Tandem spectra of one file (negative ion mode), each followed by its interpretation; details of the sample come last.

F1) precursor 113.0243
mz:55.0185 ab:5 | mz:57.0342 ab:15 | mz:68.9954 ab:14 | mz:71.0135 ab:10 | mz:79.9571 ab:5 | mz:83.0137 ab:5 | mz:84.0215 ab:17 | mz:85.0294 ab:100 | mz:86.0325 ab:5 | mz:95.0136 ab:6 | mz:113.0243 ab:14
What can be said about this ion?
Composition C5H5O3-; not identified further. Estimated probability 1.00. Retention 15.1 min. Energy setting: 77.
Fragment ions: 113.0243 C5H5O3- precursor; 95.0136 C5H3O2- loss of H2O; 85.0294 C4H5O2- loss of CO; 83.0137 C4H3O2- loss of CH2O; 71.0135 C3H3O2- loss of C2H2O; 57.0342 C3H5O- loss of C2O2; 55.0185 C3H3O- loss of C2H2O2

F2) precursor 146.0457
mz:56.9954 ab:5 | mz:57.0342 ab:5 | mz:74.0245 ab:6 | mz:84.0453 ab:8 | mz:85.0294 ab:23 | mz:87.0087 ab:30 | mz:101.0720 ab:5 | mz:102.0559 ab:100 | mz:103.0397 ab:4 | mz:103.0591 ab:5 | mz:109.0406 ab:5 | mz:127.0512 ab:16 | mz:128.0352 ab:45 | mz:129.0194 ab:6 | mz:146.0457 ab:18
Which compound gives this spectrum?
Composition C5H8NO4-; not identified further. Likely class: Carboxylic acids and derivatives. Estimated probability 1.00. Retention 15.2 min. Energy setting: 77.
Fragment ions: 146.0457 C5H8NO4- precursor; 129.0194 C5H5O4- loss of NH3; 128.0352 C5H6NO3- loss of H2O; 103.0397 C4H7O3- loss of HNCO; 102.0559 C4H8NO2- loss of CO2; 87.0087 C3H3O3- loss of C2H5NO; 85.0294 C4H5O2- loss of CH3NO2; 84.0453 C4H6NO- loss of CH2O3; 74.0245 C2H4NO2- loss of C3H4O2; 57.0342 C3H5O- loss of C2H3NO3

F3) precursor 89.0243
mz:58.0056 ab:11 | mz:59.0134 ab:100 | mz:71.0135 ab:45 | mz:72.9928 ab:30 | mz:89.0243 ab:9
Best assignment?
Composition C3H5O3-; not identified further. Likely class: Organooxygen compounds. Estimated probability 1.00. Retention 15.2 min. Energy setting: 77.
Fragment ions: 89.0243 C3H5O3- precursor; 72.9928 C2HO3- loss of CH4; 71.0135 C3H3O2- loss of H2O; 59.0134 C2H3O2- loss of CH2O

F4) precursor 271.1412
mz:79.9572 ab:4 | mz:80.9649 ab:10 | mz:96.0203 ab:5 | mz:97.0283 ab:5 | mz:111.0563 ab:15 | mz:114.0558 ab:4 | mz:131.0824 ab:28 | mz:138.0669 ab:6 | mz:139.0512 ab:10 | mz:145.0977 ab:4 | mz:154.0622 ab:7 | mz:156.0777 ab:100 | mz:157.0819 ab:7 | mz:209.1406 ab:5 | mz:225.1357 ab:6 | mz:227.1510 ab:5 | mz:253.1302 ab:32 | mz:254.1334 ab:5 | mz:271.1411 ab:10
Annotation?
Composition C11H19N4O4-; not identified further. Likely class: Carboxylic acids and derivatives. Estimated probability 0.93. Retention 15.2 min. Energy setting: 77.
Fragment ions: 271.1411 C11H19N4O4- precursor; 253.1302 C11H17N4O3- loss of H2O; 227.1510 C10H19N4O2- loss of CO2; 225.1357 C10H17N4O2- loss of CH2O2; 209.1406 C10H17N4O- loss of CH2O3; 156.0777 C6H10N3O2-; 154.0622 C6H8N3O2-; 145.0977 C6H13N2O2-; 139.0512 C6H7N2O2-; 138.0669 C6H8N3O-; 131.0824 C5H11N2O2-; 114.0558 C5H8NO2-; 111.0563 C5H7N2O-; 96.0203 C3H2N3O-

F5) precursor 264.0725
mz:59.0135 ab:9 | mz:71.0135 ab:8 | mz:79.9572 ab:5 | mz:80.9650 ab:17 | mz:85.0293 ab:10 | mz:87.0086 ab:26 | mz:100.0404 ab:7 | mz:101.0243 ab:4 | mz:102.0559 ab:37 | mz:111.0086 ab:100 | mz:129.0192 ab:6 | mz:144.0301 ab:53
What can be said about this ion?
C9H14NO8-; most likely C9H15NO8 as [M-H]-. No structure assigned. Estimated probability 0.93. Retention 15.2 min. Energy setting: 77.
Fragment ions: 144.0301 C5H6NO4-; 129.0192 C5H5O4-; 111.0086 C5H3O3-; 102.0559 C4H8NO2-; 101.0243 C4H5O3-; 100.0404 C4H6NO2-; 87.0086 C3H3O3-; 85.0293 C4H5O2-; 71.0135 C3H3O2-; 59.0135 C2H3O2-

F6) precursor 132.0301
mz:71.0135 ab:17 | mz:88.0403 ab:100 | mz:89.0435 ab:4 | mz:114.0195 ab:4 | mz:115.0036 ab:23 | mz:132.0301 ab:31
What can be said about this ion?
Composition C4H6NO4-; not identified further. Likely class: Carboxylic acids and derivatives. Estimated probability 1.00. Retention 15.3 min. Energy setting: 77.
Fragment ions: 132.0301 C4H6NO4- precursor; 115.0036 C4H3O4- loss of NH3; 114.0195 C4H4NO3- loss of H2O; 88.0403 C3H6NO2- loss of CO2; 71.0135 C3H3O2- loss of CH3NO2

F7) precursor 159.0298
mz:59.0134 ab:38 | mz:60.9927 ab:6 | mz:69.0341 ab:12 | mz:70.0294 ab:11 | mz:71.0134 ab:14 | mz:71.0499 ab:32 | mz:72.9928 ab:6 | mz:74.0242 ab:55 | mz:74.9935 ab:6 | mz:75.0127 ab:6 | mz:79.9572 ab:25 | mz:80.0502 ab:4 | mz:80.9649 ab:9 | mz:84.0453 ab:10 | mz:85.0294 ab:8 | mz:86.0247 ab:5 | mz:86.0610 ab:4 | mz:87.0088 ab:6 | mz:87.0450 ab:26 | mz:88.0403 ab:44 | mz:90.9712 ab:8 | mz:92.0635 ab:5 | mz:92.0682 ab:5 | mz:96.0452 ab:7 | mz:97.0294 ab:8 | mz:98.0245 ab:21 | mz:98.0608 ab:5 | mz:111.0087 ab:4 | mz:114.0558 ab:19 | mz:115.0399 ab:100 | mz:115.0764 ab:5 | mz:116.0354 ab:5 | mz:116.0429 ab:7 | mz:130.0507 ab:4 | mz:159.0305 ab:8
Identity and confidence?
Composition C6H7O5-; not identified further. Estimated probability 0.99. Retention 15.3 min. Energy setting: 77.
Fragment ions: 159.0305 C6H7O5- precursor; 115.0399 C5H7O3- loss of CO2; 111.0087 C5H3O3- loss of CH4O2; 97.0294 C5H5O2- loss of CH2O3; 87.0450 C4H7O2- loss of C2O3; 87.0088 C3H3O3- loss of C3H4O2; 85.0294 C4H5O2- loss of C2H2O3; 72.9928 C2HO3- loss of C4H6O2; 71.0499 C4H7O- loss of C2O4; 71.0134 C3H3O2- loss of C3H4O3; 69.0341 C4H5O- loss of C2H2O4; 60.9927 CHO3- loss of C5H6O2; 59.0134 C2H3O2-

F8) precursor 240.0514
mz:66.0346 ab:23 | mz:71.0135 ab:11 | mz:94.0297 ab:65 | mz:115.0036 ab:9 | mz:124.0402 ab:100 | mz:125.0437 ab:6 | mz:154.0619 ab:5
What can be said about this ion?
C10H10NO6-; most likely C10H11NO6 as [M-H]-. No structure assigned. Likely class: Carboxylic acids and derivatives. Estimated probability 0.98. Retention 15.3 min. Energy setting: 77.
Chance of each structure for C10H11NO6 [M-H]-: O=Cc1ccc(CO)n1C(CC(=O)O)C(=O)O (in silico), p=0.16; O=C(O)CC(C(=O)O)n1cccc1C(=O)CO (in silico), p=0.03; other, p=0.81
Fragment ions: 124.0402 C6H6NO2-; 115.0036 C4H3O4-; 94.0297 C5H4NO-; 71.0135 C3H3O2-; 66.0346 C4H4N-

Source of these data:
Organism listed for the study: Mus musculus
Mass spectrometer: Thermo Q Exactive Orbitrap
Run details: chromatography: HILIC; Merck SeQuant ZIC-pHILIC (150 x 2.1mm,5um); material: Feces
Data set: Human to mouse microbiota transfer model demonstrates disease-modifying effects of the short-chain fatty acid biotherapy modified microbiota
